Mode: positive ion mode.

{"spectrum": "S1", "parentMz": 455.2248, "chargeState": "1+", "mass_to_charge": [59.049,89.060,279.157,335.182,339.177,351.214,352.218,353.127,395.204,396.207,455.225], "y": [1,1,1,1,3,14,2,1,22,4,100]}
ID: Ion C21H36NaO9+, likely [M+Na]+ of C21H36O9; structure open. Estimated probability 0.94. tR 349 s.
Assigned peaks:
  279.157 C14H24NaO4+
  335.182 C17H28NaO5+
  339.177 C16H28NaO6+
  351.214 C18H32NaO5+
  395.204 C19H32NaO7+ (loss of C2H4O2)
  455.225 C21H36NaO9+ (precursor)

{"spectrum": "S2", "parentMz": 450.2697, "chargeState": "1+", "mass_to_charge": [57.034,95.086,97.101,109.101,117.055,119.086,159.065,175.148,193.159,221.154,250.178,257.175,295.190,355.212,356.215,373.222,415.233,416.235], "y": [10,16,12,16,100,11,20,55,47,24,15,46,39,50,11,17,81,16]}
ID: Ion C21H40NO9+, likely [M+NH4]+ of C21H36O9; structure open. Estimated probability 0.96. tR 350 s.
Assigned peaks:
  57.034 C3H5O+
  95.086 C7H11+
  97.101 C7H13+
  109.101 C8H13+
  117.055 C5H9O3+
  119.086 C9H11+
  159.065 C7H11O4+
  175.148 C13H19+
  193.159 C13H21O+
  221.154 C14H21O2+
  257.175 C14H25O4+
  355.212 C19H31O6+ (loss of C2H9NO3)
  373.222 C19H33O7+ (loss of C2H7NO2)
  415.233 C21H35O8+ (loss of H2O + NH3)

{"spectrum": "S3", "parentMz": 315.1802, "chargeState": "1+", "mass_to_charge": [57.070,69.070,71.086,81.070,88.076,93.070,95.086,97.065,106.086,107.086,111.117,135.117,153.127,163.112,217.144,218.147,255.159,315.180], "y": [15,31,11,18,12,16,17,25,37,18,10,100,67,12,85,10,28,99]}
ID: Composition C16H27O6+; not identified further. Estimated probability 0.97. tR 351 s.
Assigned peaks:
  57.070 C4H9+
  69.070 C5H9+
  71.086 C5H11+
  81.070 C6H9+
  93.070 C7H9+
  95.086 C7H11+
  97.065 C6H9O+
  107.086 C8H11+
  111.117 C8H15+
  135.117 C10H15+
  153.127 C10H17O+
  163.112 C11H15O+
  217.144 C11H21O4+ (loss of C5H6O2)
  255.159 C14H23O4+ (loss of C2H4O2)
  315.180 C16H27O6+ (precursor)

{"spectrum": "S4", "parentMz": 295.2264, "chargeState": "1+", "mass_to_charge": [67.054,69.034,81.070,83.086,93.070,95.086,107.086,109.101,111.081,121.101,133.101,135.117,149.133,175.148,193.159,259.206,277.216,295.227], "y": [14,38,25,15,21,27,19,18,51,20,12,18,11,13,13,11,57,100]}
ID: Composition C18H31O3+; not identified further. Estimated probability 1.00. tR 353 s.
Assigned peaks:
  67.054 C5H7+
  69.034 C4H5O+
  81.070 C6H9+
  83.086 C6H11+
  93.070 C7H9+
  95.086 C7H11+
  107.086 C8H11+
  109.101 C8H13+
  111.081 C7H11O+
  121.101 C9H13+
  133.101 C10H13+
  135.117 C10H15+
  149.133 C11H17+
  175.148 C13H19+
  193.159 C13H21O+
  259.206 C18H27O+ (loss of 2 H2O)
  277.216 C18H29O2+ (loss of H2O)
  295.227 C18H31O3+ (precursor)

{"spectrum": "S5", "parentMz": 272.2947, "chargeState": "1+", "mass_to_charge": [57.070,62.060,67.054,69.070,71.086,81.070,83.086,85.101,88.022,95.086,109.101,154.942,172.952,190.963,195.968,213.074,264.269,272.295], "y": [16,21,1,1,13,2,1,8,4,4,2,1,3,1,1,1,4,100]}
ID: Ion C17H38NO+, likely [M+H]+ of C17H37NO; structure open. Estimated probability 0.94. tR 355 s.
Assigned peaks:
  57.070 C4H9+
  62.060 C2H8NO+
  67.054 C5H7+
  69.070 C5H9+
  71.086 C5H11+
  81.070 C6H9+
  83.086 C6H11+
  85.101 C6H13+
  95.086 C7H11+
  109.101 C8H13+
  272.295 C17H38NO+ (precursor)

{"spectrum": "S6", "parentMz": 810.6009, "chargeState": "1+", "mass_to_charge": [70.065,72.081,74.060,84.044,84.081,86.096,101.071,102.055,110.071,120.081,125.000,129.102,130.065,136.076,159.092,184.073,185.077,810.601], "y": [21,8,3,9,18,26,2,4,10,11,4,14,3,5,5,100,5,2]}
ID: PC 38:4, C46H84NO8P, [M+H]+; phosphatidylcholine by its class-specific fragments. tR 355 s.
Assigned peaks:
  70.065 C4H8N+
  72.081 C4H10N+
  84.044 C4H6NO+
  84.081 C5H10N+
  86.096 C5H12N+
  120.081 C8H10N+
  136.076 C8H10NO+
  184.073 C5H15NO4P+
  810.601 C46H85NO8P+ (precursor)

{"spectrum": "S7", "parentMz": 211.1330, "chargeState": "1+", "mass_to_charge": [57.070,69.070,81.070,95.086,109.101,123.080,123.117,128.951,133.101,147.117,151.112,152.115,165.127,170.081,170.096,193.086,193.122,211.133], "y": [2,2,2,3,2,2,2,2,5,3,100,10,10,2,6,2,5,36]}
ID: Composition C12H19O3+; not identified further. Estimated probability 1.00. tR 356 s.
Assigned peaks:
  133.101 C10H13+ (loss of C2H6O3)
  151.112 C10H15O+ (loss of C2H4O2)
  165.127 C11H17O+ (loss of CH2O2)
  193.122 C12H17O2+ (loss of H2O)
  211.133 C12H19O3+ (precursor)

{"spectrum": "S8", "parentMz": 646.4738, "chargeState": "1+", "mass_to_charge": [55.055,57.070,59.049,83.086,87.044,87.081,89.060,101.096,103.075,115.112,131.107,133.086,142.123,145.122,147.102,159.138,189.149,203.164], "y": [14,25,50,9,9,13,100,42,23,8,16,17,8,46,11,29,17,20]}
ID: Ion C31H68NO12+, likely [M+NH4]+ of C31H64O12; structure open. Class: Organooxygen compounds. Estimated probability 0.99. tR 358 s.
Assigned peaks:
  55.055 C4H7+
  57.070 C4H9+
  59.049 C3H7O+
  83.086 C6H11+
  87.044 C4H7O2+
  87.081 C5H11O+
  89.060 C4H9O2+
  101.096 C6H13O+
  103.075 C5H11O2+
  115.112 C7H15O+
  131.107 C7H15O2+
  133.086 C6H13O3+
  145.122 C8H17O2+
  147.102 C7H15O3+
  159.138 C9H19O2+
  189.149 C10H21O3+
  203.164 C11H23O3+

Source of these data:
Sample origin: Baboon
MS platform: Q Exactive
Preparation in this study: Polar C18 column, positive polarity, Q Exactive Plus, data-dependent MS2.
Study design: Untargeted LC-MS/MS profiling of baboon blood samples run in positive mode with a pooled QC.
Material: blood
Method: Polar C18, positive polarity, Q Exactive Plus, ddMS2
Data set: UTEP Baboon Blood Polar-C18 Positive-Polarity QExactivePlus ddMS2
